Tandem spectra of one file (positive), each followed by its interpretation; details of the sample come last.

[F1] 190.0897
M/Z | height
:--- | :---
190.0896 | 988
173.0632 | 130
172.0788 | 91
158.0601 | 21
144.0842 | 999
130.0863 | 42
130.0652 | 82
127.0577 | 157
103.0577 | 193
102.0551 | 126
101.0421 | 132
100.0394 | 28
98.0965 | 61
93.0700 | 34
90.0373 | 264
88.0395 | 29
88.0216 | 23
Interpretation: Composition C8H16NO2S+; not identified further. Likely class: Carboxylic acids and derivatives. Confidence 1.00. tR 56 s.
Peak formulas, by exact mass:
- 90.0373 C3H8NS+
- 98.0965 C6H12N+
- 101.0421 C5H9S+
- 102.0551 C4H8NO2+
- 103.0577 C5H11S+
- 127.0577 C7H11S+
- 130.0863 C6H12NO2+
- 144.0842 C7H14NS+
- 172.0788 C8H14NOS+
- 173.0632 C8H13O2S+
- 190.0896 C8H16NO2S+ precursor

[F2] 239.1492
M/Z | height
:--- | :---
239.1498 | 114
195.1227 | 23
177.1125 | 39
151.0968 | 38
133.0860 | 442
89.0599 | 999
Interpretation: Composition C10H23O6+; not identified further. Likely class: Organooxygen compounds. May be an in-source fragment. Confidence 1.00. tR 57 s.
Peak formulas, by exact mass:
- 89.0599 C4H9O2+
- 133.0860 C6H13O3+
- 239.1498 C10H23O6+ precursor

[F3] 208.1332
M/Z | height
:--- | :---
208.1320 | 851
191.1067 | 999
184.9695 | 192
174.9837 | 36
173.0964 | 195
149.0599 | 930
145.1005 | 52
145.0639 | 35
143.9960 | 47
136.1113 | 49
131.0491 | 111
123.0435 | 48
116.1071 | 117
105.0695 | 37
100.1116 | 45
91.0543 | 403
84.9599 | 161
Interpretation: Composition C12H18NO2+; not identified further. Confidence 1.00. tR 56 s.
Peak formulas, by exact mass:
- 91.0543 C7H7+
- 100.1116 C6H14N+
- 116.1071 C6H14NO+
- 123.0435 C7H7O2+
- 131.0491 C9H7O+
- 136.1113 C9H14N+
- 145.1005 C11H13+
- 149.0599 C9H9O2+
- 173.0964 C12H13O+
- 191.1067 C12H15O2+
- 208.1320 C12H18NO2+ precursor

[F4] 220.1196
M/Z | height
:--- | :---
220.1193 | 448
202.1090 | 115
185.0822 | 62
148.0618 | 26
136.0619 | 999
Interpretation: Best structure, with high confidence: Zeatin, CC(=CCNc1nc[nH]c2ncnc1-2)CO (C10H13N5O, [M+H]+). Likely class: Imidazopyrimidines. Confidence 0.93. tR 54 s.
Peak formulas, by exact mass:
- 136.0619 C5H6N5+ protonated adenine
- 185.0822 C10H9N4+
- 202.1090 C10H12N5+
- 220.1193 C10H14N5O+ precursor
Chance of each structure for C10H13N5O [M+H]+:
- Zeatin, CC(=CCNc1nc[nH]c2ncnc1-2)CO (0.93)
- other (0.07)

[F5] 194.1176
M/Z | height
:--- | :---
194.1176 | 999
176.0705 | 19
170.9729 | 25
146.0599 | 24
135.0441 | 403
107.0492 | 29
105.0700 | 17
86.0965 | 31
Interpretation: Composition C11H16NO2+; not identified further. Confidence 0.99. tR 57 s.
Peak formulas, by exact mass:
- 86.0965 C5H12N+
- 105.0700 C8H9+
- 107.0492 C7H7O+
- 135.0441 C8H7O2+
- 146.0599 C9H8NO+
- 194.1176 C11H16NO2+ precursor

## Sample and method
Organism: Amycolatopsis
Acquired on: Q-Exactive
Study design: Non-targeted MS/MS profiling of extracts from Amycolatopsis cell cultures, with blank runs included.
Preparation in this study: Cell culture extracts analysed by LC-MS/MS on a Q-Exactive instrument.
Material: cell culture extract
Method: Q-Exactive LC-MS/MS
Data set: Amycolatopsis Extracts
Repository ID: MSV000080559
